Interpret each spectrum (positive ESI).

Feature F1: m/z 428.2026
strong (>30%): 428.2032 [precursor] 285.1447 [C13H21N2O5+] 382.1977 [C18H28N3O6+ (loss of CH2O2)]
medium (5-30%): 295.1292 [C14H19N2O5+] 313.1397 [C14H21N2O6+] 267.1341 [C13H19N2O4+] 364.1873 [C18H26N3O5+ (loss of CH2O2 + H2O)] 331.1504 [C14H23N2O7+ (loss of C5H7NO)] 129.1022 [C6H13N2O+] 286.1470 132.0657 [C5H10NO3+] 183.0766 [C8H11N2O3+]
weak (<5%): 299.1241 [C13H19N2O6+] 130.0864 [C6H12NO2+] 282.0969 [C13H16NO6+] 383.2018 215.1394 [C10H19N2O3+] 229.1549 [C11H21N2O3+] 156.0768 [C6H10N3O2+] 249.1238 [C13H17N2O3+] 116.0707 [C5H10NO2+] 296.1327 222.1126 [C12H16NO3+] 187.1080 [C8H15N2O3+] 175.1191 171.0765 [C7H11N2O3+] 371.1801 268.1660 [C13H22N3O3+]
Assignment: C19H30N3O8+; most likely C19H29N3O8 as [M+H]+. No structure assigned. Eluted at 1.4 min.

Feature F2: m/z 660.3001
strong (>30%): 472.2197 [C23H30N5O6+] 444.2246 [C22H30N5O5+] 127.0867 [C6H11N2O+]
medium (5-30%): 189.0872 [C7H13N2O4+] 155.0816 [C7H11N2O2+] 325.1512 [C14H21N4O5+] 473.2231 375.1671 [C18H23N4O5+] 268.1295 [C12H18N3O4+] 229.1339 [C14H17N2O+] 454.2090 [C23H28N5O5+] 257.1287 [C15H17N2O2+] 171.0767 [C7H11N2O3+] 387.1670 [C19H23N4O5+] 445.2282 290.1501 [C15H20N3O3+] 318.1454 [C16H20N3O4+] 427.1980 [C22H27N4O5+] 347.1723 [C17H23N4O4+] 660.2994 [precursor] 336.1555 [C16H22N3O5+] 603.2787 [C28H39N6O9+ (loss of C2H3NO)] 623.3088
Assignment: C30H42N7O10+; most likely C30H41N7O10 as [M+H]+. No structure assigned. Eluted at 2.0 min.

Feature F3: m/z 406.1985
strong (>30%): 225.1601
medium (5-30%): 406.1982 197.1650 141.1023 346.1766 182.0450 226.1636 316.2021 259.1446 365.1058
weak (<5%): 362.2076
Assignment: Unassigned. Eluted at 1.5 min.

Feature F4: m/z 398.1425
strong (>30%): 398.1427 [precursor] 214.1053 [C8H17NNaO4+]
weak (<5%): 354.1528 [C15H25NNaO7+ (loss of CO2)] 282.0975 [C13H16NO6+] 116.0708 [C5H10NO2+] 299.0736 [C11H16NaO8+ (loss of C5H9NO)] 215.1088 223.1444 229.1552 120.0810 204.1234 [C9H18NO4+] 110.0714
Assignment: C16H25NNaO9+; most likely C16H25NO9 as [M+Na]+. No structure assigned. Another ion of the same compound would help confirm this. Eluted at 2.0 min.

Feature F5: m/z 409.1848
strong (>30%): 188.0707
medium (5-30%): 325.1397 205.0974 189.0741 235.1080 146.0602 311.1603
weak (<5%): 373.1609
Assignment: No confident match or formula. Eluted at 1.0 min.

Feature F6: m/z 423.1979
strong (>30%): 128.1071 [C7H14NO+] 303.1553 [C13H23N2O6+] 339.1555 [C16H23N2O6+ (loss of CH8O4)]
medium (5-30%): 261.1448 [C11H21N2O5+] 387.1765 [C17H27N2O8+ (loss of 2 H2O)] 208.0606 [C10H10NO4+] 148.0606 [C5H10NO4+] 244.1183 [C11H18NO5+] 257.1498 [C12H21N2O4+] 369.1660 [C17H25N2O7+ (loss of 3 H2O)] 238.0713 256.0818 351.1554 [C17H23N2O6+ (loss of H8O4)] 304.1589 190.0710 [C7H12NO5+] 340.1588 405.1873 [C17H29N2O9+ (loss of H2O)] 132.1020 [C6H14NO2+] 285.1448 [C13H21N2O5+]
weak (<5%): 198.1126 [C10H16NO3+] 226.0713 [C10H12NO5+] 239.1394 [C12H19N2O3+]
Assignment: C17H31N2O10+; most likely C17H30N2O10 as [M+H]+. No structure assigned. Eluted at 1.1 min.

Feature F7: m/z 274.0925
strong (>30%): 210.0763 [C10H12NO4+ (loss of CH2O2 + H2O)] 139.0390 [C7H7O3+] 238.0712 [C11H12NO5+ (loss of 2 H2O)] 167.0340 [C8H7O4+]
medium (5-30%): 211.1442 192.0656 [C10H10NO3+ (loss of CH6O4)] 256.0818 [C11H14NO6+ (loss of H2O)] 164.0708 [C9H10NO2+] 128.1071 [C7H14NO+] 142.0865 [C7H12NO2+] 132.1020 111.0442 [C6H7O2+] 228.0870 [C10H14NO5+ (loss of CH2O2)] 212.1478 157.0497 [C7H9O4+] 116.0708 [C5H10NO2+] 211.0797
weak (<5%): 185.0447 [C8H9O5+ (loss of C3H7NO2)] 129.1023 274.0921 [precursor] 165.1389
Assignment: C11H16NO7+; most likely C11H15NO7 as [M+H]+. No structure assigned. Eluted at 0.9 min.

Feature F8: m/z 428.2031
strong (>30%): 428.2029 [precursor] 285.1447 [C13H21N2O5+] 382.1975 [C18H28N3O6+ (loss of CH2O2)]
medium (5-30%): 267.1340 [C13H19N2O4+] 295.1287 [C14H19N2O5+] 364.1872 [C18H26N3O5+ (loss of CH2O2 + H2O)] 313.1395 [C14H21N2O6+] 331.1497 [C14H23N2O7+ (loss of C5H7NO)] 129.1022 [C6H13N2O+] 277.1183 [C14H17N2O4+] 336.1919 [C17H26N3O4+ (loss of C2H4O4)] 249.1236 [C13H17N2O3+] 130.0863 [C6H12NO2+] 282.0971 [C13H16NO6+] 286.1457 371.1801 365.1325 239.1391 [C12H19N2O3+]
weak (<5%): 383.2011 116.0708 [C5H10NO2+] 171.0764 [C7H11N2O3+] 187.1081 [C8H15N2O3+] 215.1392 [C10H19N2O3+] 329.1823 136.0618 299.1235 [C13H19N2O6+] 156.0771 [C6H10N3O2+] 144.0655 [C6H10NO3+]
Assignment: C19H30N3O8+; most likely C19H29N3O8 as [M+H]+. No structure assigned. Eluted at 0.8 min.

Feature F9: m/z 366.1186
strong (>30%): 136.0759 [C8H10NO+] 200.1031
medium (5-30%): 320.1132 [C16H18NO6+ (loss of CH2O2)] 165.0549 [C9H9O3+] 182.0814 [C9H12NO3+] 302.1025 [C16H16NO5+ (loss of CH2O2 + H2O)] 139.0391 [C7H7O3+] 284.0922 [C16H14NO4+ (loss of CH6O4)] 157.1339 120.0809 167.0342 [C8H7O4+] 166.0865 [C9H12NO2+] 137.0793
weak (<5%): 218.1140 274.1077 [C15H16NO4+ (loss of C2H4O4)] 322.0692
Assignment: C17H20NO8+; most likely C17H19NO8 as [M+H]+. No structure assigned. Eluted at 2.1 min.

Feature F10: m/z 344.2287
strong (>30%): 133.0861 [C6H13O3+] 327.2018 [C14H31O8+ (loss of NH3)]
medium (5-30%): 199.1079 116.0708 154.0613 177.1124 [C8H17O4+] 201.1236 114.0664 227.1030 282.0979 108.0558 298.1766 270.1317 326.1228 136.0760 155.1180 283.1756 [C12H27O7+ (loss of C2H7NO)] 239.1490 [C10H23O6+] 142.0865 214.1185 254.1503 183.1131
weak (<5%): 229.1188 129.1025 272.1601 245.1138 228.0869 344.2266 [precursor]
Assignment: Ion formula C14H34NO8+; adduct and structure open. Eluted at 2.0 min.

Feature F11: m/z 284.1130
strong (>30%): 120.0809 238.1077 [C12H16NO4+ (loss of CH2O2)] 118.0500 [C4H8NO3+] 166.0865 [C9H12NO2+]
medium (5-30%): 266.1027 [C13H16NO5+ (loss of H2O)] 220.0972 [C12H14NO3+ (loss of CH2O2 + H2O)] 284.1140 [precursor] 265.1552 197.1286
weak (<5%): 180.1386 134.0967 [C9H12N+] 219.1132 139.0390 [C7H7O3+]
Assignment: Ion formula C13H18NO6+; adduct and structure open. Eluted at 2.0 min.

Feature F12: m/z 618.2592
strong (>30%): 276.1444 [C12H22NO6+] 582.2395 [C24H40NO15+ (loss of 2 H2O)] 420.1870 [C18H30NO10+] 318.1550 [C14H24NO7+] 258.1339 [C12H20NO5+] 564.2296 [C24H38NO14+ (loss of 3 H2O)] 402.1765
medium (5-30%): 554.2449 [C23H40NO14+ (loss of CH2O2 + H2O)] 342.1551 230.1387 [C11H20NO4+] 438.1982 [C18H32NO11+] 480.2086 [C20H34NO12+] 572.2545 [C23H42NO15+ (loss of CH2O2)] 372.1655 583.2424 392.1921 [C17H30NO9+] 522.2181 [C22H36NO13+ (loss of C2H8O4)] 248.1496 [C11H22NO5+] 294.1342 [C15H20NO5+] 132.1018 [C6H14NO2+] 277.1476 300.1449 [C14H22NO6+] 421.1913 384.1656 360.1664 [C16H26NO8+] 210.1125 [C11H16NO3+] 215.1393 467.1629
Assignment: C24H44NO17+; most likely C24H43NO17 as [M+H]+. No structure assigned. Eluted at 0.8 min.

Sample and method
Sample origin: Streptomyces sp. BK447
Acquired on: Q Exactive
Medium: R2A
Extract: methanol-water (1:1)
Method: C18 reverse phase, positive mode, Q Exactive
Material: culture supernatant
Strain: Streptomyces sp. BK447
Project: Populus trees 153 microbial isolates
Keywords: Populus tree, Plant-microbiome
Accession: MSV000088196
